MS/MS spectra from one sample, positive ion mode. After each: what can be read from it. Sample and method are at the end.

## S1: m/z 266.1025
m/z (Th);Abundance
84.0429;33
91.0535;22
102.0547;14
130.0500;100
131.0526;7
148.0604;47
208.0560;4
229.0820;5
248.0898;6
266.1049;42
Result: C13H15NO5, [M+H]+: N-Phenylacetylglutamic acid or an isomer (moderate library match). O=C(O)CCC(NC(=O)Cc1ccccc1)C(=O)O. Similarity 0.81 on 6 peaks. Retention 117 s.
Assigned peaks: m/z 84.0429 C4H6NO+ loss of C9H10O4; m/z 91.0535 C7H7+ loss of C6H9NO5; m/z 102.0547 C4H8NO2+ loss of C9H8O3; m/z 130.0500 C5H8NO3+ loss of C8H8O2; m/z 148.0604 C5H10NO4+ loss of C8H6O

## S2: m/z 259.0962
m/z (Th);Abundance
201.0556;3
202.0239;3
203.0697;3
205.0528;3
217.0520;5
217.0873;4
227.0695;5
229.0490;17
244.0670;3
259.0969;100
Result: Composition C15H15O4+; not identified further. Retention 56 s.
Assigned peaks: m/z 201.0556 C12H9O3+ loss of C3H6O; m/z 203.0697 C12H11O3+ loss of C3H4O; m/z 227.0695 C14H11O3+ loss of CH4O; m/z 229.0490 C13H9O4+ loss of C2H6; m/z 259.0969 precursor

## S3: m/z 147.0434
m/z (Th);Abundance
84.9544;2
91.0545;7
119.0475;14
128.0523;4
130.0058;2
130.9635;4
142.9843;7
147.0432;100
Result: Composition C9H7O2+; not identified further. Retention 67 s.
Assigned peaks: m/z 91.0545 C7H7+ loss of C2O2; m/z 119.0475 C8H7O+ loss of CO; m/z 147.0432 precursor

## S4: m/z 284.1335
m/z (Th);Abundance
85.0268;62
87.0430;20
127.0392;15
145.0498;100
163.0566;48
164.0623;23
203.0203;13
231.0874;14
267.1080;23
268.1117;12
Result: Ion C10H22NO8+, likely [M+NH4]+ of C10H18O8; structure open. Retention 26 s.
Assigned peaks: m/z 85.0268 C4H5O2+ loss of C6H17NO6; m/z 87.0430 C4H7O2+ loss of C6H15NO6; m/z 127.0392 C6H7O3+ loss of C4H15NO5; m/z 145.0498 C6H9O4+ loss of C4H13NO4; m/z 231.0874 C10H15O6+ loss of 2 H2O + NH3; m/z 267.1080 C10H19O8+ loss of NH3

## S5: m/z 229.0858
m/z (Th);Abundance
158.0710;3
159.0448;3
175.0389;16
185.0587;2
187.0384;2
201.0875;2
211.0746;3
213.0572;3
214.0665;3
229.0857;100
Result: Ion C14H13O3+, likely [M+H]+ of C14H12O3; structure open. Retention 58 s.
Assigned peaks: m/z 159.0448 C10H7O2+ loss of C4H6O; m/z 175.0389 C10H7O3+ loss of C4H6; m/z 185.0587 C12H9O2+ loss of C2H4O; m/z 187.0384 C11H7O3+ loss of C3H6; m/z 211.0746 C14H11O2+ loss of H2O; m/z 229.0857 precursor
Possible structures for C14H12O3 [M+H]+ (probability): Seselin, CC1(C)C=Cc2c(ccc3ccc(=O)oc23)O1, p=18%; Xanthyletin, CC1(C)C=Cc2cc3ccc(=O)oc3cc2O1, p=11%; something else, p=71%

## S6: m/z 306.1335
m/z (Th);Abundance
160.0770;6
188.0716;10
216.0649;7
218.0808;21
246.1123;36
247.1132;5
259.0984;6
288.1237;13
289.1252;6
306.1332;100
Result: Ion C16H20NO5+, likely [M+H]+ of C16H19NO5; structure open. Class: Quinolines and derivatives. Retention 104 s.
Assigned peaks: m/z 188.0716 C11H10NO2+ loss of C5H10O3; m/z 216.0649 C12H10NO3+ loss of C4H10O2; m/z 218.0808 C12H12NO3+ loss of C4H8O2; m/z 246.1123 C14H16NO3+ loss of C2H4O2; m/z 288.1237 C16H18NO4+ loss of H2O; m/z 306.1332 precursor
Possible structures for C16H19NO5 [M+H]+ (probability): zanthodioline, COc1cccc2c3c(c(=O)n(C)c12)C(O)C(O)C(C)(C)O3, p=6%; COc1cccc2c(=O)c3c(n(C)c12)OC(C(C)(O)CO)C3 (in silico), p=5%; COc1c(CC(=O)C(C)(C)O)c(=O)n(C)c2c(O)cccc12 (in silico), p=3%; something else, p=86%

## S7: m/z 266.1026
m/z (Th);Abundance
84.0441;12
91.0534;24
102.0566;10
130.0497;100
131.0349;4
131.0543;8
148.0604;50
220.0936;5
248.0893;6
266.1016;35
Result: Formula C13H15NO5, ion [M+H]+. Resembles N-Phenylacetylglutamic acid (O=C(O)CCC(NC(=O)Cc1ccccc1)C(=O)O) but not peak for peak; possibly an isomer. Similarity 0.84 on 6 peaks. Retention 118 s.
Assigned peaks: m/z 84.0441 C4H6NO+ loss of C9H10O4; m/z 91.0534 C7H7+ loss of C6H9NO5; m/z 130.0497 C5H8NO3+ loss of C8H8O2; m/z 148.0604 C5H10NO4+ loss of C8H6O; m/z 266.1016 precursor

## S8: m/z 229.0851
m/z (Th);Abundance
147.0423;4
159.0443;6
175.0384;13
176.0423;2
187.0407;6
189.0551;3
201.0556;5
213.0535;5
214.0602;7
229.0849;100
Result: Composition C14H13O3+; not identified further. Retention 92 s.
Assigned peaks: m/z 147.0423 C9H7O2+ loss of C5H6O; m/z 159.0443 C10H7O2+ loss of C4H6O; m/z 175.0384 C10H7O3+ loss of C4H6; m/z 189.0551 C11H9O3+ loss of C3H4; m/z 201.0556 C12H9O3+ loss of C2H4; m/z 213.0535 C13H9O3+ loss of CH4; m/z 229.0849 precursor

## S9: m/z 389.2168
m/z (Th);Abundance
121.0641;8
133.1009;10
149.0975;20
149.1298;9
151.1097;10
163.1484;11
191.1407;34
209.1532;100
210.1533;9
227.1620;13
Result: Ion C19H33O8+, likely [M+H]+ of C19H32O8; structure open. Retention 129 s.
Assigned peaks: m/z 121.0641 C8H9O+; m/z 133.1009 C10H13+; m/z 163.1484 C12H19+; m/z 191.1407 C13H19O+ loss of C6H14O7; m/z 209.1532 C13H21O2+ loss of C6H12O6; m/z 227.1620 C13H23O3+ loss of C6H10O5

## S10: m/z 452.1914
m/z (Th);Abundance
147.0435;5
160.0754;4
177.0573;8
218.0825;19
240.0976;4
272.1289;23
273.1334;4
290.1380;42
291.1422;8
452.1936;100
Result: Ion C22H30NO9+, likely [M+H]+ of C22H29NO9; structure open. Retention 95 s.
Assigned peaks: m/z 147.0435 C9H7O2+; m/z 160.0754 C10H10NO+; m/z 272.1289 C16H18NO3+ loss of C6H12O6; m/z 290.1380 C16H20NO4+ loss of C6H10O5; m/z 452.1936 precursor

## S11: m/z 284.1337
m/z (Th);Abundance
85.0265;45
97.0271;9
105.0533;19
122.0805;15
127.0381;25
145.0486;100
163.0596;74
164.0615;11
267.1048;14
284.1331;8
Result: Ion C10H22NO8+, likely [M+NH4]+ of C10H18O8; structure open. Retention 36 s.
Assigned peaks: m/z 97.0271 C5H5O2+ loss of C5H17NO6; m/z 105.0533 C4H9O3+ loss of C6H13NO5; m/z 127.0381 C6H7O3+ loss of C4H15NO5; m/z 145.0486 C6H9O4+ loss of C4H13NO4; m/z 163.0596 C6H11O5+ loss of C4H11NO3; m/z 267.1048 C10H19O8+ loss of NH3; m/z 284.1331 precursor

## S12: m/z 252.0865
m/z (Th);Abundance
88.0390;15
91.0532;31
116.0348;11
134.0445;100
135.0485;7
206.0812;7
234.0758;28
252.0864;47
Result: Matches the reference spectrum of Phenylacetylaspartic acid. Formula C12H13NO5, ion [M+H]+, structure O=C(O)CC(NC(=O)Cc1ccccc1)C(=O)O. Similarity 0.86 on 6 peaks. Retention 106 s.
Assigned peaks: m/z 88.0390 C3H6NO2+ loss of C9H8O3; m/z 91.0532 C7H7+ benzyl/tropylium; m/z 116.0348 C4H6NO3+ loss of C8H8O2; m/z 134.0445 C4H8NO4+ (*NC(CC(=O)O)C(=O)O); m/z 206.0812 C11H12NO3+ loss of CH2O2; m/z 234.0758 C12H12NO4+ loss of H2O; m/z 252.0864 precursor

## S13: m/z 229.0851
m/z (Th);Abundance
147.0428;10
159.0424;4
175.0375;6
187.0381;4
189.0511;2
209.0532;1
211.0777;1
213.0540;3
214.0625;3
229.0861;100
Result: Composition C14H13O3+; not identified further. Class: Coumarins and derivatives. Retention 91 s.
Assigned peaks: m/z 147.0428 C9H7O2+ loss of C5H6O; m/z 159.0424 C10H7O2+ loss of C4H6O; m/z 175.0375 C10H7O3+ loss of C4H6; m/z 187.0381 C11H7O3+ loss of C3H6; m/z 213.0540 C13H9O3+ loss of CH4; m/z 229.0861 precursor
Possible structures for C14H12O3 [M+H]+ (probability): 2-prop-1-en-2-yl-2,3-dihydrofuro[2,3-g]chromen-6-one, C=C(C)C1Cc2cc3oc(=O)ccc3cc2O1, p=11%; angenomalin, C=C(C)C1Cc2c(ccc3ccc(=O)oc23)O1, p=11%; something else, p=78%

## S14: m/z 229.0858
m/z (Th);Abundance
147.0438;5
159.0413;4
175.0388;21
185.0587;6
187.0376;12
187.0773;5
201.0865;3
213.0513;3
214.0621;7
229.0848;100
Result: Composition C14H13O3+; not identified further. Retention 126 s.
Assigned peaks: m/z 147.0438 C9H7O2+ loss of C5H6O; m/z 175.0388 C10H7O3+ loss of C4H6; m/z 185.0587 C12H9O2+ loss of C2H4O; m/z 187.0376 C11H7O3+ loss of C3H6; m/z 229.0848 precursor

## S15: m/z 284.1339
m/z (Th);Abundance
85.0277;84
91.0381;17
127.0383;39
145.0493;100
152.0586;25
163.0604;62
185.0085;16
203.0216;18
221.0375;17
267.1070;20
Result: Ion C10H22NO8+, likely [M+NH4]+ of C10H18O8; structure open. Retention 35 s.
Assigned peaks: m/z 85.0277 C4H5O2+ loss of C6H17NO6; m/z 91.0381 C3H7O3+ loss of C7H15NO5; m/z 127.0383 C6H7O3+ loss of C4H15NO5; m/z 145.0493 C6H9O4+ loss of C4H13NO4; m/z 163.0604 C6H11O5+ loss of C4H11NO3; m/z 267.1070 C10H19O8+ loss of NH3

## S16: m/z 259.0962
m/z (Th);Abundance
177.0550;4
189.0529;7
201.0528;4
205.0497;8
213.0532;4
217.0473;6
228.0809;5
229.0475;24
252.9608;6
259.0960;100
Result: Composition C15H15O4+; not identified further. Retention 91 s.
Assigned peaks: m/z 177.0550 C10H9O3+ loss of C5H6O; m/z 189.0529 C11H9O3+ loss of C4H6O; m/z 201.0528 C12H9O3+ loss of C3H6O; m/z 205.0497 C11H9O4+ loss of C4H6; m/z 213.0532 C13H9O3+ loss of C2H6O; m/z 217.0473 C12H9O4+ loss of C3H6; m/z 229.0475 C13H9O4+ loss of C2H6; m/z 259.0960 precursor
Possible structures for C15H14O4 [M+H]+ (probability): 5-Methoxyseselin, COc1cc2c(c3oc(=O)ccc13)C=CC(C)(C)O2, p=10%; 4-methoxy-8,8-dimethylpyrano[2,3-f]chromen-2-one, COc1cc(=O)oc2c3c(ccc12)OC(C)(C)C=C3, p=7%; Alloxanthoxyletin, COc1cc2oc(=O)ccc2c2c1C=CC(C)(C)O2, p=5%; something else, p=78%

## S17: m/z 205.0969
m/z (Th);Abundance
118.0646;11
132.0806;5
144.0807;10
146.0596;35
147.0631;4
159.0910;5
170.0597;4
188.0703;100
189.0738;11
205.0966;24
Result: [M+H]+ of Tryptophan (C11H12N2O2); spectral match. NC(Cc1c[nH]c2ccccc12)C(=O)O Ambiguous: O=C(O)CNCc1c[nH]c2ccccc12 fits too. Retention 79 s.
Assigned peaks: m/z 118.0646 C8H8N+ loss of C3H5NO2; m/z 132.0806 C9H10N+ loss of C2H3NO2; m/z 144.0807 C10H10N+ loss of CH3NO2; m/z 146.0596 C9H8NO+ loss of C2H5NO; m/z 159.0910 C10H11N2+ loss of CH2O2; m/z 170.0597 C11H8NO+ loss of H2O + NH3; m/z 188.0703 C11H10NO2+ loss of NH3; m/z 205.0966 precursor

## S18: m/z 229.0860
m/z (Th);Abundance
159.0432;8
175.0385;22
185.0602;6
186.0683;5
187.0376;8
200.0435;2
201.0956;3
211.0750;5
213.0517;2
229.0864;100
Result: Ion C14H13O3+, likely [M+H]+ of C14H12O3; structure open. Retention 95 s.
Assigned peaks: m/z 159.0432 C10H7O2+ loss of C4H6O; m/z 175.0385 C10H7O3+ loss of C4H6; m/z 185.0602 C12H9O2+ loss of C2H4O; m/z 187.0376 C11H7O3+ loss of C3H6; m/z 211.0750 C14H11O2+ loss of H2O; m/z 229.0864 precursor
Possible structures for C14H12O3 [M+H]+ (probability): Seselin, CC1(C)C=Cc2c(ccc3ccc(=O)oc23)O1, p=18%; Xanthyletin, CC1(C)C=Cc2cc3ccc(=O)oc3cc2O1, p=11%; something else, p=71%

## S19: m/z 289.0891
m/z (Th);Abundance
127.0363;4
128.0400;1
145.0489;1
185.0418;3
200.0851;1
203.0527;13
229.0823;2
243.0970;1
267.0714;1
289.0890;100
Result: Ion C10H18NaO8+, likely [M+Na]+ of C10H18O8; structure open. Class: Organooxygen compounds. Retention 35 s.
Assigned peaks: m/z 127.0363 C4H8NaO3+ loss of C6H10O5; m/z 145.0489 C6H9O4+ loss of C4H9NaO4; m/z 185.0418 C6H10NaO5+ loss of C4H8O3; m/z 289.0890 precursor
Possible structures for C10H18O8 [M+Na]+ (probability): CC(C)(OC1OC(CO)C(O)C(O)C1O)C(=O)O, p=46%; CC(C)(O)C(=O)OC1OC(CO)C(O)C(O)C1O (in silico), p=4%; something else, p=50%

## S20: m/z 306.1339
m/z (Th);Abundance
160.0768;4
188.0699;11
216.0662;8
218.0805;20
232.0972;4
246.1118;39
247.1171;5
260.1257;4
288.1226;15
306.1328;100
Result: Ion C16H20NO5+, likely [M+H]+ of C16H19NO5; structure open. Retention 103 s.
Assigned peaks: m/z 188.0699 C11H10NO2+ loss of C5H10O3; m/z 216.0662 C12H10NO3+ loss of C4H10O2; m/z 218.0805 C12H12NO3+ loss of C4H8O2; m/z 232.0972 C13H14NO3+ loss of C3H6O2; m/z 246.1118 C14H16NO3+ loss of C2H4O2; m/z 260.1257 C15H18NO3+ loss of CH2O2; m/z 288.1226 C16H18NO4+ loss of H2O; m/z 306.1328 precursor
Possible structures for C16H19NO5 [M+H]+ (probability): zanthodioline, COc1cccc2c3c(c(=O)n(C)c12)C(O)C(O)C(C)(C)O3, p=6%; COc1cccc2c(=O)c3c(n(C)c12)OC(C(C)(O)CO)C3 (in silico), p=5%; COc1c(CC(=O)C(C)(C)O)c(=O)n(C)c2c(O)cccc12 (in silico), p=3%; something else, p=86%

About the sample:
Species: Citrus sinensis
MS platform: maXis 4G
Preparation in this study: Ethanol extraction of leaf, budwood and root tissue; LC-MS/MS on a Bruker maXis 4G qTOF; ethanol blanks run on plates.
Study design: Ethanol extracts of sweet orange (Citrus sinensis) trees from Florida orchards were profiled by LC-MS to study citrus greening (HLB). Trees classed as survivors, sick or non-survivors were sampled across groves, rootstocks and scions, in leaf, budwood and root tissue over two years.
This injection: disease rating: 4; strain: Ruby Red scion; extract: ethanol; health: Sick; genotype: rootstock 897 (Cleo x Flying Dragon Trifoliate); material: Roots; setting: orchard grove
Project: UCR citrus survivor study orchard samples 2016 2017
